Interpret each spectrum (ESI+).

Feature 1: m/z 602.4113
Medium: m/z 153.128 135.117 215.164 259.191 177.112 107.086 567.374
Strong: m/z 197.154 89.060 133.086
Ion C28H60NO12+, likely [M+NH4]+ of C28H56O12; structure open. Confidence 1.00. Observed at 460 s.
Peak assignments: 567.374 = C28H55O11+ (loss of H2O + NH3) | 259.191 = C14H27O4+ | 215.164 = C12H23O3+ | 197.154 = C12H21O2+ | 177.112 = C8H17O4+ | 153.128 = C10H17O+ | 135.117 = C10H15+ | 107.086 = C8H11+ | 89.060 = C4H9O2+

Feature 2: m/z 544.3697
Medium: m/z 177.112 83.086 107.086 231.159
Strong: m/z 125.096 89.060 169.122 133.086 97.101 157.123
Ion C25H54NO11+, likely [M+NH4]+ of C25H50O11; structure open. Confidence 1.00. Observed at 461 s.
Possible structures for C25H50O11 [M+NH4]+ (probability): COC(=O)CCCCCCCOCCOCCOCCOCCOCCOCCOCCOCCO (in silico) 0.13 | not listed 0.87
Peak assignments: 231.159 = C12H23O4+ | 177.112 = C8H17O4+ | 169.122 = C10H17O2+ | 157.123 = C9H17O2+ | 125.096 = C8H13O+ | 107.086 = C8H11+ | 97.101 = C7H13+ | 89.060 = C4H9O2+ | 83.086 = C6H11+

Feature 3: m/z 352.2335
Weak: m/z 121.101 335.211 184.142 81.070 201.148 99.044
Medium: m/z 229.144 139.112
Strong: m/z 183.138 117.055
Ion C16H34NO7+, likely [M+NH4]+ of C16H30O7; structure open. Confidence 0.93. Observed at 462 s.
Peak assignments: 183.138 = C11H19O2+ | 139.112 = C9H15O+ | 121.101 = C9H13+ | 117.055 = C5H9O3+ | 81.070 = C6H9+

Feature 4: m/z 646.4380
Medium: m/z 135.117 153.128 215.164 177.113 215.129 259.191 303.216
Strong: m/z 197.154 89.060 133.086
Ion C30H64NO13+, likely [M+NH4]+ of C30H60O13; structure open. Confidence 0.99. Observed at 464 s.
Possible structures for C30H60O13 [M+NH4]+ (probability): O=C(CCCCCCCCCO)OCCOCCOCCOCCOCCOCCOCCOCCOCCOCCO (in silico) 0.12 | not listed 0.88
Peak assignments: 303.216 = C16H31O5+ | 259.191 = C14H27O4+ | 215.164 = C12H23O3+ | 215.129 = C11H19O4+ | 197.154 = C12H21O2+ | 177.113 = C8H17O4+ | 153.128 = C10H17O+ | 135.117 = C10H15+ | 89.060 = C4H9O2+

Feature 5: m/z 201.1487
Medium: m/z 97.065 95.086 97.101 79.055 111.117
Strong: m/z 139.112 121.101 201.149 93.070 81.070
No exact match. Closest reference: Sebacic acid, O=C(O)CCCCCCCCC(=O)O ([M+H-H2O]+ 185.1172), shifted by +16.0313 (+CH4). 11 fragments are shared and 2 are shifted. That gives C11H21O3+. The link is tentative. Observed at 465 s.
Peak assignments: 201.149 = C11H21O3+ (precursor) | 139.112 = C9H15O+ (loss of C2H6O2) | 121.101 = C9H13+ (loss of C2H8O3) | 111.117 = C8H15+ (loss of C3H6O3) | 97.101 = C7H13+ | 97.065 = C6H9O+ | 95.086 = C7H11+ | 93.070 = C7H9+ | 81.070 = C6H9+ | 79.055 = C6H7+

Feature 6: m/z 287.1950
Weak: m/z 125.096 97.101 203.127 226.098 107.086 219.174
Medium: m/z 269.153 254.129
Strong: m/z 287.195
Unassigned. Observed at 466 s.

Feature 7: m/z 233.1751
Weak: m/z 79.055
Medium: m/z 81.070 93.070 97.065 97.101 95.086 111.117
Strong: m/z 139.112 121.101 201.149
Ion C12H25O4+, likely [M+H]+ of C12H24O4; structure open. Confidence 1.00. Observed at 466 s.
Peak assignments: 201.149 = C11H21O3+ (loss of CH4O) | 139.112 = C9H15O+ (loss of C3H10O3) | 121.101 = C9H13+ | 111.117 = C8H15+ | 97.101 = C7H13+ | 97.065 = C6H9O+ | 95.086 = C7H11+ | 93.070 = C7H9+ | 81.070 = C6H9+ | 79.055 = C6H7+

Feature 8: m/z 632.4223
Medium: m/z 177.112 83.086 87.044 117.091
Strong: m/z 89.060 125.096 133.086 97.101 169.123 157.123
Ion C29H62NO13+, likely [M+NH4]+ of C29H58O13; structure open. Confidence 0.99. Observed at 467 s.
Possible structures for C29H58O13 [M+NH4]+ (probability): COC(=O)CCCCCCCOCCOCCOCCOCCOCCOCCOCCOCCOCCOCCO (in silico) 0.16 | not listed 0.84
Peak assignments: 177.112 = C8H17O4+ | 169.123 = C10H17O2+ | 157.123 = C9H17O2+ | 125.096 = C8H13O+ | 117.091 = C6H13O2+ | 97.101 = C7H13+ | 89.060 = C4H9O2+ | 87.044 = C4H7O2+ | 83.086 = C6H11+

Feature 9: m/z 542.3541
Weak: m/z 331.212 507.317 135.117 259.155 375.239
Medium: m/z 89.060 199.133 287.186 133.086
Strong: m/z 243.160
Ion C25H52NO11+, likely [M+NH4]+ of C25H48O11; structure open. Confidence 0.97. Observed at 468 s.
Possible structures for C25H48O11 [M+NH4]+ (probability): O=C(O)CCCCCCCCCC(=O)OCCOCCOCCOCCOCCOCCOCCO (in silico) 0.16 | not listed 0.84
Peak assignments: 507.317 = C25H47O10+ (loss of H2O + NH3) | 287.186 = C15H27O5+ | 259.155 = C13H23O5+ | 243.160 = C13H23O4+ | 199.133 = C11H19O3+ | 135.117 = C10H15+ | 89.060 = C4H9O2+

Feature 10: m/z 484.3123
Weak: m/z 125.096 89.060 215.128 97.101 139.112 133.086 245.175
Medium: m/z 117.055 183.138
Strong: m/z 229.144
Ion C22H46NO10+, likely [M+NH4]+ of C22H42O10; structure open. Confidence 0.90. Observed at 468 s.
Possible structures for C22H42O10 [M+NH4]+ (probability): bis[2-[2-(2-hydroxyethoxy)ethoxy]ethyl] decanedioate, O=C(CCCCCCCCC(=O)OCCOCCOCCO)OCCOCCOCCO 0.20 | O=C(O)CCCCCCCCC(=O)OCCOCCOCCOCCOCCOCCO (in silico) 0.14 | not listed 0.66
Peak assignments: 229.144 = C12H21O4+ | 215.128 = C11H19O4+ | 183.138 = C11H19O2+ | 139.112 = C9H15O+ | 125.096 = C8H13O+ | 117.055 = C5H9O3+ | 97.101 = C7H13+ | 89.060 = C4H9O2+

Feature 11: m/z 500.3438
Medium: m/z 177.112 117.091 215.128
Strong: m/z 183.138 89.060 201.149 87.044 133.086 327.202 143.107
Ion C23H50NO10+, likely [M+NH4]+ of C23H46O10; structure open. Confidence 1.00. Observed at 469 s.
Peak assignments: 327.202 = C14H31O8+ | 215.128 = C11H19O4+ | 201.149 = C11H21O3+ | 183.138 = C11H19O2+ | 177.112 = C8H17O4+ | 143.107 = C8H15O2+ | 117.091 = C6H13O2+ | 89.060 = C4H9O2+ | 87.044 = C4H7O2+

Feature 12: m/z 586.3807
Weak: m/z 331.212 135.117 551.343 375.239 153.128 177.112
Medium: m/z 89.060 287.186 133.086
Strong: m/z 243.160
Ion C27H56NO12+, likely [M+NH4]+ of C27H52O12; structure open. Confidence 0.95. Observed at 469 s.
Possible structures for C27H52O12 [M+NH4]+ (probability): O=C(CCCCCCCCCC(=O)OCCOCCOCCOCCO)OCCOCCOCCOCCO (in silico) 0.15 | not listed 0.85
Peak assignments: 551.343 = C27H51O11+ (loss of H2O + NH3) | 287.186 = C15H27O5+ | 243.160 = C13H23O4+ | 135.117 = C10H15+ | 89.060 = C4H9O2+

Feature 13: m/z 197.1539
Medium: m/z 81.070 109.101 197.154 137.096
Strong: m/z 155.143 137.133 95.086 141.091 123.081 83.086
The ion is C12H21O2+. Confidence 1.00. Observed at 469 s.
Peak assignments: 197.154 = C12H21O2+ (precursor) | 155.143 = C10H19O+ (loss of C2H2O) | 141.091 = C8H13O2+ (loss of C4H8) | 137.133 = C10H17+ (loss of C2H4O2) | 137.096 = C9H13O+ (loss of C3H8O) | 123.081 = C8H11O+ (loss of C4H10O) | 109.101 = C8H13+ (loss of C4H8O2) | 95.086 = C7H11+ | 83.086 = C6H11+ | 81.070 = C6H9+

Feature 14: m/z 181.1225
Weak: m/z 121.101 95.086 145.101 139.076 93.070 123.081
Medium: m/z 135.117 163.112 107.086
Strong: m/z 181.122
Dihydroactinidiolide, C11H16O2, [M+H]+, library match (level 2). SMILES CC1(C)CCCC2(C)OC(=O)C=C12. Observed at 470 s.
Peak assignments: 181.122 = C11H17O2+ (precursor) | 163.112 = C11H15O+ (loss of H2O) | 145.101 = C11H13+ (loss of 2 H2O) | 139.076 = C8H11O2+ (loss of C3H6) | 135.117 = C10H15+ (loss of CH2O2) | 123.081 = C8H11O+ (loss of C3H6O) | 121.101 = C9H13+ (loss of C2H4O2) | 107.086 = C8H11+ (loss of C3H6O2) | 95.086 = C7H11+ (loss of C4H6O2) | 93.070 = C7H9+ (loss of C4H8O2)

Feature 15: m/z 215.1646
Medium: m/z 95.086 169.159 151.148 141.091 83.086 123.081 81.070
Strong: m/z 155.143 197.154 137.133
Ion C12H23O3+, likely [M+H]+ of C12H22O3; structure open. Confidence 0.97. Observed at 471 s.
Peak assignments: 197.154 = C12H21O2+ (loss of H2O) | 169.159 = C11H21O+ (loss of CH2O2) | 155.143 = C10H19O+ (loss of C2H4O2) | 151.148 = C11H19+ (loss of CH2O2 + H2O) | 141.091 = C8H13O2+ (loss of C4H10O) | 137.133 = C10H17+ (loss of C2H6O3) | 95.086 = C7H11+ | 83.086 = C6H11+ | 81.070 = C6H9+

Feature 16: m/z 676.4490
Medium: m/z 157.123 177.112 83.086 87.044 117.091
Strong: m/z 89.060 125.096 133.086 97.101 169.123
Ion C31H66NO14+, likely [M+NH4]+ of C31H62O14; structure open. Confidence 1.00. Observed at 471 s.
Possible structures for C31H62O14 [M+NH4]+ (probability): COC(=O)CCCCCCCOCCOCCOCCOCCOCCOCCOCCOCCOCCOCCOCCO (in silico) 0.13 | not listed 0.87
Peak assignments: 177.112 = C8H17O4+ | 169.123 = C10H17O2+ | 157.123 = C9H17O2+ | 125.096 = C8H13O+ | 117.091 = C6H13O2+ | 97.101 = C7H13+ | 89.060 = C4H9O2+ | 87.044 = C4H7O2+ | 83.086 = C6H11+

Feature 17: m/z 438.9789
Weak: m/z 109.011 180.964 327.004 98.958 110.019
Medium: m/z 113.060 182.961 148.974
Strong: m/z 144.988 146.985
Unassigned. Observed at 473 s.

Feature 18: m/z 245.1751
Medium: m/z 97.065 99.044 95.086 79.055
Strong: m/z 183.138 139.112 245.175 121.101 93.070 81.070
The ion is C13H25O4+. Confidence 1.00. Observed at 474 s.
Peak assignments: 245.175 = C13H25O4+ (precursor) | 183.138 = C11H19O2+ (loss of C2H6O2) | 139.112 = C9H15O+ | 121.101 = C9H13+ | 99.044 = C5H7O2+ | 97.065 = C6H9O+ | 95.086 = C7H11+ | 93.070 = C7H9+ | 81.070 = C6H9+ | 79.055 = C6H7+

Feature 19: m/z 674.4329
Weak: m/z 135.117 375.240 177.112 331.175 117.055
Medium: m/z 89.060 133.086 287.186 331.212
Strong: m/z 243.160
Ion C31H64NO14+, likely [M+NH4]+ of C31H60O14; structure open. Confidence 0.90. Observed at 475 s.
Possible structures for C31H60O14 [M+NH4]+ (probability): O=C(O)CCCCCCCCCC(=O)OCCOCCOCCOCCOCCOCCOCCOCCOCCOCCO (in silico) 0.09 | O=C(CCCCCCCCCC(=O)OCCOCCOCCOCCOCCOCCO)OCCOCCOCCOCCO (in silico) 0.03 | not listed 0.88
Peak assignments: 331.212 = C17H31O6+ | 287.186 = C15H27O5+ | 243.160 = C13H23O4+ | 135.117 = C10H15+ | 89.060 = C4H9O2+

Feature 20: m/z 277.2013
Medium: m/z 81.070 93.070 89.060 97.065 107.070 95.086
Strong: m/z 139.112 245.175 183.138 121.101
Ion C14H29O5+, likely [M+H]+ of C14H28O5; structure open. Likely class: Fatty Acyls. Confidence 1.00. Observed at 475 s.
Peak assignments: 245.175 = C13H25O4+ (loss of CH4O) | 183.138 = C11H19O2+ (loss of C3H10O3) | 139.112 = C9H15O+ | 121.101 = C9H13+ | 107.070 = C4H11O3+ | 97.065 = C6H9O+ | 95.086 = C7H11+ | 93.070 = C7H9+ | 89.060 = C4H9O2+ | 81.070 = C6H9+

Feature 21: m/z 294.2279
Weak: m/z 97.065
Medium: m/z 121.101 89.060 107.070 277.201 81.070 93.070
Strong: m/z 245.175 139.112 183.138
Ion C14H32NO5+, likely [M+NH4]+ of C14H28O5; structure open. Confidence 0.99. Observed at 475 s.
Peak assignments: 277.201 = C14H29O5+ (loss of NH3) | 245.175 = C13H25O4+ (loss of CH7NO) | 183.138 = C11H19O2+ | 139.112 = C9H15O+ | 121.101 = C9H13+ | 107.070 = C4H11O3+ | 97.065 = C6H9O+ | 93.070 = C7H9+ | 89.060 = C4H9O2+ | 81.070 = C6H9+

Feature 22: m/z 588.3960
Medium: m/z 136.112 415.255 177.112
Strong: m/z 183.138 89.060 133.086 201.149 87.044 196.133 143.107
The ion is C27H58NO12+. Confidence 1.00. Observed at 476 s.
Peak assignments: 415.255 = C18H39O10+ | 201.149 = C11H21O3+ | 196.133 = C11H18NO2+ | 183.138 = C11H19O2+ | 177.112 = C8H17O4+ | 143.107 = C8H15O2+ | 89.060 = C4H9O2+ | 87.044 = C4H7O2+

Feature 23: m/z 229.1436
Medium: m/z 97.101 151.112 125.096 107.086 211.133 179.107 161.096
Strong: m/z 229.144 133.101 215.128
The ion is C12H21O4+. Possibly formed in the source. Confidence 1.00. Observed at 478 s.
Peak assignments: 229.144 = C12H21O4+ (precursor) | 215.128 = C11H19O4+ (loss of CH2) | 211.133 = C12H19O3+ (loss of H2O) | 179.107 = C11H15O2+ (loss of CH6O2) | 161.096 = C11H13O+ (loss of CH8O3) | 151.112 = C10H15O+ (loss of C2H6O3) | 125.096 = C8H13O+ | 107.086 = C8H11+ | 97.101 = C7H13+

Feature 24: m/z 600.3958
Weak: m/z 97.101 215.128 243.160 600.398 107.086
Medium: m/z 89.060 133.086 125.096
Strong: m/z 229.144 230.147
Ion C28H58NO12+, likely [M+NH4]+ of C28H54O12; structure open. Confidence 0.99. Observed at 479 s.
Peak assignments: 600.398 = C28H58NO12+ (precursor) | 243.160 = C13H23O4+ | 229.144 = C12H21O4+ | 215.128 = C11H19O4+ | 125.096 = C8H13O+ | 97.101 = C7H13+ | 89.060 = C4H9O2+

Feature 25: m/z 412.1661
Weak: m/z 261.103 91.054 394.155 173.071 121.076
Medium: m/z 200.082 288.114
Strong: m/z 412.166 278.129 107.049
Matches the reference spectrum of Coelenteramide. Formula C25H21N3O3, ion [M+H]+, structure c1cc(-c2cnc(NC(=O)Cc3ccc(O)cc3)c(Cc3ccccc3)n2)ccc1O. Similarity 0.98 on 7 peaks. Observed at 479 s.
Peak assignments: 412.166 = C25H22N3O3+ (precursor) | 394.155 = C25H20N3O2+ (loss of H2O) | 288.114 = C18H14N3O+ | 278.129 = C17H16N3O+ from *Nc1ncc(-c2ccc(O)cc2)nc1Cc1ccccc1 | 261.103 = C17H13N2O+ from *c1ncc(-c2ccc(O)cc2)nc1Cc1ccccc1 | 200.082 = C11H10N3O+ | 107.049 = C7H7O+ hydroxybenzyl | 91.054 = C7H7+ benzyl/tropylium

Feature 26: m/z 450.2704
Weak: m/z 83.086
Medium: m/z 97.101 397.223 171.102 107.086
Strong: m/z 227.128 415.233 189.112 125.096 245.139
Tentative composition C21H40NO9+. Observed at 480 s.
Peak assignments: 415.233 = C21H35O8+ (loss of H2O + NH3) | 397.223 = C21H33O7+ (loss of 2 H2O + NH3) | 245.139 = C12H21O5+ | 227.128 = C12H19O4+ | 189.112 = C9H17O4+ | 171.102 = C9H15O3+ | 125.096 = C8H13O+ | 107.086 = C8H11+ | 97.101 = C7H13+ | 83.086 = C6H11+

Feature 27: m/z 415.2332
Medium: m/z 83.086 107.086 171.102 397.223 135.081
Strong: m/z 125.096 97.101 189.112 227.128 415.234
The ion is C21H35O8+. Confidence 0.94. Observed at 480 s.
Peak assignments: 415.234 = C21H35O8+ (precursor) | 397.223 = C21H33O7+ (loss of H2O) | 227.128 = C12H19O4+ | 189.112 = C9H17O4+ | 171.102 = C9H15O3+ | 135.081 = C9H11O+ | 125.096 = C8H13O+ | 107.086 = C8H11+ | 97.101 = C7H13+ | 83.086 = C6H11+

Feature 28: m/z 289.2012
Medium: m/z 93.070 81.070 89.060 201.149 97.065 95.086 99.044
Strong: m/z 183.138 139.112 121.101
The ion is C15H29O5+. Likely class: Fatty Acyls. Possibly formed in the source. Confidence 0.99. Observed at 481 s.
Peak assignments: 201.149 = C11H21O3+ (loss of C4H8O2) | 183.138 = C11H19O2+ | 139.112 = C9H15O+ | 121.101 = C9H13+ | 99.044 = C5H7O2+ | 97.065 = C6H9O+ | 95.086 = C7H11+ | 93.070 = C7H9+ | 89.060 = C4H9O2+ | 81.070 = C6H9+

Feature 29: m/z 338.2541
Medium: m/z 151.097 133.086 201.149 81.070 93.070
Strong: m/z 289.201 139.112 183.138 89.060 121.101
Ion C16H36NO6+, likely [M+NH4]+ of C16H32O6; structure open. Confidence 1.00. Observed at 482 s.
Peak assignments: 289.201 = C15H29O5+ (loss of CH7NO) | 183.138 = C11H19O2+ | 151.097 = C6H15O4+ | 139.112 = C9H15O+ | 121.101 = C9H13+ | 93.070 = C7H9+ | 89.060 = C4H9O2+ | 81.070 = C6H9+

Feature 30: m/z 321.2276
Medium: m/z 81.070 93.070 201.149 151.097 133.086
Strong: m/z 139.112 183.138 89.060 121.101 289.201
Ion C16H33O6+, likely [M+H]+ of C16H32O6; structure open. Confidence 1.00. Observed at 482 s.
Peak assignments: 289.201 = C15H29O5+ (loss of CH4O) | 201.149 = C11H21O3+ | 151.097 = C6H15O4+ | 139.112 = C9H15O+ | 121.101 = C9H13+ | 93.070 = C7H9+ | 89.060 = C4H9O2+ | 81.070 = C6H9+

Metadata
Source given for the study: environmental samples
Acquired on: Q Exactive
Sample: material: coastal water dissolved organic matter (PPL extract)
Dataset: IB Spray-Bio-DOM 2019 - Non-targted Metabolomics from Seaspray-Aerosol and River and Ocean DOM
